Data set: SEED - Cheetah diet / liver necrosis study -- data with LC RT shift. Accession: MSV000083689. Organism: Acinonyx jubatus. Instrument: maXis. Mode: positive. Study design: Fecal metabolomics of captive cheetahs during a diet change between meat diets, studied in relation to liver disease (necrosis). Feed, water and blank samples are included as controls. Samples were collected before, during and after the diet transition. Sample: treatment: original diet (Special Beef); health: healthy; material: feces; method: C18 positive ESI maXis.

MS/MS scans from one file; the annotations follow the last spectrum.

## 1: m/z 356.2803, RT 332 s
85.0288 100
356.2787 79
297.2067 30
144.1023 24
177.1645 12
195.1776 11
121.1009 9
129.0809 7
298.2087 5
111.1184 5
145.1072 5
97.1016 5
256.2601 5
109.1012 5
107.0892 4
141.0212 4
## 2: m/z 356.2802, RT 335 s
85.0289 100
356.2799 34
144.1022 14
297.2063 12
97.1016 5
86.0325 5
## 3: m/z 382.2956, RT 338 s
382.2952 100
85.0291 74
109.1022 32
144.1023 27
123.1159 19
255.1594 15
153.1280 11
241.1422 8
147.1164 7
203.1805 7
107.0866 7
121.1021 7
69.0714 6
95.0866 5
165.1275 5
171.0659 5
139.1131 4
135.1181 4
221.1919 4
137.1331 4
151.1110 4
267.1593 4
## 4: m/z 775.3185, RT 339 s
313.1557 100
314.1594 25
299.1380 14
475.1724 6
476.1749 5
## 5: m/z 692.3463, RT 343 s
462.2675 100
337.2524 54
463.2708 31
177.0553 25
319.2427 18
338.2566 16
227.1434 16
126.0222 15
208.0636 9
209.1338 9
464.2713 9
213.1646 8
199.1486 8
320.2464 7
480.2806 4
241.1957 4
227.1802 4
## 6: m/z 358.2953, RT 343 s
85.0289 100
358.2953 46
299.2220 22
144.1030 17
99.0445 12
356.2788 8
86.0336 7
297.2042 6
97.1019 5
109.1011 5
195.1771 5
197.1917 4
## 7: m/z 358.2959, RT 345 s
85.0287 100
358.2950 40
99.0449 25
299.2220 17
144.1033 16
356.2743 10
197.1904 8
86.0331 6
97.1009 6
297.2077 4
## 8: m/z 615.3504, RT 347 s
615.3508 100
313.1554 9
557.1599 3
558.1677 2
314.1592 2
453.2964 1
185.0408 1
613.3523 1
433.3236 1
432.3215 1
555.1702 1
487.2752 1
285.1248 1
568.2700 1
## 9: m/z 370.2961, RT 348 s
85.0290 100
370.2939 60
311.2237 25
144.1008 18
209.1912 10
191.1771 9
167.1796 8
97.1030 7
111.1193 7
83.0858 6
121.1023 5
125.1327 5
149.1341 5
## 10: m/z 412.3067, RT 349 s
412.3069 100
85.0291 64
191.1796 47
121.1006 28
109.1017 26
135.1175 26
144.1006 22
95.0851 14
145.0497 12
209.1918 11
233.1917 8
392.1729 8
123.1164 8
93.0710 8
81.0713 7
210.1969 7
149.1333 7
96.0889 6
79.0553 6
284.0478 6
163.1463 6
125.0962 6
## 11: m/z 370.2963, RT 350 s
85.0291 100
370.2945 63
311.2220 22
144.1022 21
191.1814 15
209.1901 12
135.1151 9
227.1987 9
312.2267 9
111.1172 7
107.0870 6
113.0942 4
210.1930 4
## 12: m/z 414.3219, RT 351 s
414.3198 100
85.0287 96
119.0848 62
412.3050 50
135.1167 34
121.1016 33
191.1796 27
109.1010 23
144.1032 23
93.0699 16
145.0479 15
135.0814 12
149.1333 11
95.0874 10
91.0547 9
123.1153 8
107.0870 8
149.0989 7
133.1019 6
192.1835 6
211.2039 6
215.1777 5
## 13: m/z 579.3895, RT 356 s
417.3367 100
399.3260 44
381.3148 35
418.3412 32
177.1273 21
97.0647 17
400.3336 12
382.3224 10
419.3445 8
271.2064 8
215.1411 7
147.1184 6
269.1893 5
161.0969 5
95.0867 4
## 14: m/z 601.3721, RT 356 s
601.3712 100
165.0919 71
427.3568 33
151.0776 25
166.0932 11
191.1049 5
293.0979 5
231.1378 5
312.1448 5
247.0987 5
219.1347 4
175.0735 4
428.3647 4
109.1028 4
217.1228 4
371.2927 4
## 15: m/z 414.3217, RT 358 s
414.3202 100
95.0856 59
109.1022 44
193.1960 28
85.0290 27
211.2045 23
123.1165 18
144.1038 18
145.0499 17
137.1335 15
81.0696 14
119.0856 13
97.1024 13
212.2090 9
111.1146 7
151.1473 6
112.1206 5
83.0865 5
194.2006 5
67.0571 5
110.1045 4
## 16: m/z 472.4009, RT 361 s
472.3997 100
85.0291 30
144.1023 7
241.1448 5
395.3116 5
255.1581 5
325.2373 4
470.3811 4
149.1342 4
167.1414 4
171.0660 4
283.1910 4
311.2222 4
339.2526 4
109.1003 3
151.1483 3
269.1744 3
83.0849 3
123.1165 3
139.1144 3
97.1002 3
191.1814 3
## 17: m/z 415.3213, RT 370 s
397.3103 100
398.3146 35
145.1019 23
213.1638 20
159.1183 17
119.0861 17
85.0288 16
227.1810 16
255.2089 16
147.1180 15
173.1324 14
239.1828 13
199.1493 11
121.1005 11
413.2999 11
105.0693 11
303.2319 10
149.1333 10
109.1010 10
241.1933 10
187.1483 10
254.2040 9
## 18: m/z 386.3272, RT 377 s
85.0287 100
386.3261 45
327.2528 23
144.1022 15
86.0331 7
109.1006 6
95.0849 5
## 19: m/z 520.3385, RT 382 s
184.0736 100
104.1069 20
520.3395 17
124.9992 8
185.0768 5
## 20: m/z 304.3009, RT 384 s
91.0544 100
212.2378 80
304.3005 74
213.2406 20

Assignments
1 (356.2803): Lipid: CAR 13:1 (C20H37NO4, [M+H]+).
Fragment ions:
- m/z 356.2787 precursor
- m/z 297.2067 C17H29O4+
- m/z 177.1645 C13H21+
- m/z 144.1023 C7H14NO2+
- m/z 121.1009 C9H13+
- m/z 109.1012 C8H13+
- m/z 97.1016 C7H13+
- m/z 85.0288 C4H5O2+
2 (356.2802): CAR 13:1, C20H37NO4, [M+H]+; acylcarnitine by its class-specific fragments.
Fragment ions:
- m/z 356.2799 precursor
- m/z 297.2063 C17H29O4+
- m/z 144.1022 C7H14NO2+
- m/z 97.1016 C7H13+
- m/z 85.0289 C4H5O2+
3 (382.2956): Composition C22H40NO4+; not identified further. (p = 1.00).
Fragment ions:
- m/z 382.2952 precursor
- m/z 267.1593 C15H23O4+
- m/z 255.1594 C14H23O4+
- m/z 203.1805 C15H23+
- m/z 171.0659 C8H11O4+
- m/z 165.1275 C11H17O+
- m/z 153.1280 C10H17O+
- m/z 147.1164 C11H15+
- m/z 144.1023 C7H14NO2+
- m/z 137.1331 C10H17+
- m/z 135.1181 C10H15+
- m/z 121.1021 C9H13+
- m/z 109.1022 C8H13+
- m/z 107.0866 C8H11+
- m/z 95.0866 C7H11+
- m/z 85.0291 C4H5O2+
4 (775.3185): Likely formula C40H46N4O12 ([M+H]+, ion C40H47N4O12+). Class: Tetrapyrroles and derivatives. (p = 0.97).
Fragment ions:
- m/z 475.1724 C23H27N2O9+
- m/z 313.1557 C18H21N2O3+
- m/z 299.1380 C17H19N2O3+
5 (692.3463): Likely formula C36H53NO10S ([M+H]+, ion C36H54NO10S+). Class: Steroids and steroid derivatives.
Fragment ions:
- m/z 462.2675 C26H40NO4S+
- m/z 337.2524 C24H33O+
- m/z 319.2427 C24H31+
- m/z 241.1957 C18H25+
- m/z 227.1802 C17H23+
- m/z 227.1434 C16H19O+
- m/z 213.1646 C16H21+
- m/z 209.1338 C16H17+
- m/z 208.0636 C7H14NO4S+
- m/z 199.1486 C15H19+
- m/z 177.0553 C10H9O3+
- m/z 126.0222 C2H8NO3S+
Possible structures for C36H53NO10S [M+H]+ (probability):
- 17% COc1cc(C=CC(=O)OC2CCC3(C)C(C2)CC(O)C2C3CC(O)C3(C)C(C(C)CCC(=O)NCCS(=O)(=O)O)CCC23)ccc1O (in silico)
- 83% not listed
6 (358.2953): Lipid: CAR 13:0 (C20H39NO4, [M+H]+).
Fragment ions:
- m/z 358.2953 precursor
- m/z 299.2220 C17H31O4+
- m/z 144.1030 C7H14NO2+
- m/z 109.1011 C8H13+
- m/z 99.0445 C5H7O2+
- m/z 97.1019 C7H13+
- m/z 85.0289 C4H5O2+
7 (358.2959): [M+H]+ of CAR 13:0, C20H39NO4 (rule-based lipid annotation). Branching and the place of the chain on the backbone are not determined.
Fragment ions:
- m/z 358.2950 precursor
- m/z 299.2220 C17H31O4+
- m/z 197.1904 C13H25O+
- m/z 99.0449 C5H7O2+
- m/z 97.1009 C7H13+
- m/z 85.0287 C4H5O2+
8 (615.3504): Likely formula C33H52O9 ([M+Na]+, ion C33H52NaO9+). Class: Steroids and steroid derivatives. This ion alone may not settle the call. (p = 0.92).
Fragment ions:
- m/z 615.3508 precursor
- m/z 453.2964 C27H42NaO4+
9 (370.2961): Lipid: CAR 14:1 (C21H39NO4, [M+H]+).
Fragment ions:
- m/z 370.2939 precursor
- m/z 311.2237 C18H31O4+
- m/z 209.1912 C14H25O+
- m/z 167.1796 C12H23+
- m/z 125.1327 C9H17+
- m/z 121.1023 C9H13+
- m/z 85.0290 C4H5O2+
- m/z 83.0858 C6H11+
10 (412.3067): Composition C23H42NO5+; not identified further. (p = 0.97).
Fragment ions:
- m/z 412.3069 precursor
- m/z 233.1917 C16H25O+
- m/z 191.1796 C14H23+
- m/z 149.1333 C11H17+
- m/z 145.0497 C6H9O4+
- m/z 135.1175 C10H15+
- m/z 125.0962 C8H13O+
- m/z 123.1164 C9H15+
- m/z 121.1006 C9H13+
- m/z 109.1017 C8H13+
- m/z 95.0851 C7H11+
- m/z 93.0710 C7H9+
- m/z 85.0291 C4H5O2+
- m/z 79.0553 C6H7+
11 (370.2963): Lipid: CAR 14:1 (C21H39NO4, [M+H]+).
Fragment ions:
- m/z 370.2945 precursor
- m/z 311.2220 C18H31O4+
- m/z 209.1901 C14H25O+
- m/z 144.1022 C7H14NO2+
- m/z 111.1172 C8H15+
- m/z 85.0291 C4H5O2+
12 (414.3219): Fragments are those of a acylcarnitine. Mass fits CAR 16:1;O, C23H43NO5, as [M+H]+.
Fragment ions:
- m/z 414.3198 precursor
- m/z 191.1796 C14H23+
- m/z 149.1333 C11H17+
- m/z 135.1167 C10H15+
- m/z 135.0814 C9H11O+
- m/z 133.1019 C10H13+
- m/z 121.1016 C9H13+
- m/z 119.0848 C9H11+
- m/z 109.1010 C8H13+
- m/z 93.0699 C7H9+
- m/z 91.0547 C7H7+
- m/z 85.0287 C4H5O2+
13 (579.3895): Likely formula C33H54O8 ([M+H]+, ion C33H55O8+). Class: Steroids and steroid derivatives.
Fragment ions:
- m/z 417.3367 C27H45O3+
- m/z 400.3336 C27H44O2+•
- m/z 399.3260 C27H43O2+
- m/z 382.3224 C27H42O+•
- m/z 381.3148 C27H41O+
- m/z 271.2064 C19H27O+
- m/z 269.1893 C19H25O+
- m/z 177.1273 C12H17O+
- m/z 161.0969 C11H13O+
- m/z 97.0647 C6H9O+
- m/z 95.0867 C7H11+
14 (601.3721): Likely formula C33H54O8 ([M+Na]+, ion C33H54NaO8+). Class: Steroids and steroid derivatives. This ion alone may not settle the call. (p = 0.91).
Fragment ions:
- m/z 601.3712 precursor
- m/z 371.2927 C23H40NaO2+
- m/z 231.1378 C15H19O2+
- m/z 217.1228 C14H17O2+
- m/z 191.1049 C10H16NaO2+
- m/z 175.0735 C9H12NaO2+
- m/z 165.0919 C10H13O2+
15 (414.3217): Composition C23H44NO5+; not identified further.
Fragment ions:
- m/z 414.3202 precursor
- m/z 193.1960 C14H25+
- m/z 145.0499 C6H9O4+
- m/z 137.1335 C10H17+
- m/z 123.1165 C9H15+
- m/z 119.0856 C9H11+
- m/z 109.1022 C8H13+
- m/z 97.1024 C7H13+
- m/z 95.0856 C7H11+
- m/z 85.0290 C4H5O2+
- m/z 83.0865 C6H11+
- m/z 81.0696 C6H9+
16 (472.4009): CAR 20:0;O, C27H53NO5, [M+H]+; acylcarnitine by its class-specific fragments.
Fragment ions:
- m/z 472.3997 precursor
- m/z 241.1448 C13H21O4+
- m/z 171.0660 C8H11O4+
- m/z 151.1483 C11H19+
- m/z 144.1023 C7H14NO2+
- m/z 123.1165 C9H15+
- m/z 85.0291 C4H5O2+
- m/z 83.0849 C6H11+
17 (415.3213): [M+H-2H2O]+, C27H46O5, CC(CCCC(C)C1CCC2C3C(O)CC4CC(O)CCC4(C)C3CC(O)C12C)C(=O)O, trihydroxycholestanoic acid [level 2]. Class: Lipids and lipid-like molecules / Steroids and steroid derivatives.
Fragment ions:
- m/z 397.3103 C27H41O2+
- m/z 303.2319 C20H31O2+
- m/z 227.1810 C17H23+
- m/z 213.1638 C16H21+
- m/z 199.1493 C15H19+
- m/z 187.1483 C14H19+
- m/z 173.1324 C13H17+
- m/z 149.1333 C11H17+
- m/z 147.1180 C11H15+
- m/z 145.1019 C11H13+
- m/z 121.1005 C9H13+
- m/z 119.0861 C9H11+
- m/z 109.1010 C8H13+
- m/z 105.0693 C8H9+
18 (386.3272): acylcarnitine; CAR 15:0; C22H43NO4; [M+H]+.
Fragment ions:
- m/z 386.3261 precursor
- m/z 327.2528 C19H35O4+
- m/z 144.1022 C7H14NO2+
- m/z 109.1006 C8H13+
- m/z 95.0849 C7H11+
- m/z 85.0287 C4H5O2+
19 (520.3385): Lipid: LPC 18:2 (C26H50NO7P, [M+H]+).
Fragment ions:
- m/z 520.3395 precursor
- m/z 184.0736 C5H15NO4P+
- m/z 124.9992 C2H6O4P+
- m/z 104.1069 C5H14NO+
20 (304.3009): Benzododecinium, CCCCCCCCCCCC[N+](C)(C)Cc1ccccc1 or a close isomer (C21H38N, [M]+). Class: Benzene and substituted derivatives.
Fragment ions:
- m/z 304.3005 precursor
- m/z 212.2378 C14H30N+
- m/z 91.0544 C7H7+
Possible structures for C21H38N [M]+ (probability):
- 96% Benzododecinium, CCCCCCCCCCCC[N+](C)(C)Cc1ccccc1
- 4% not listed
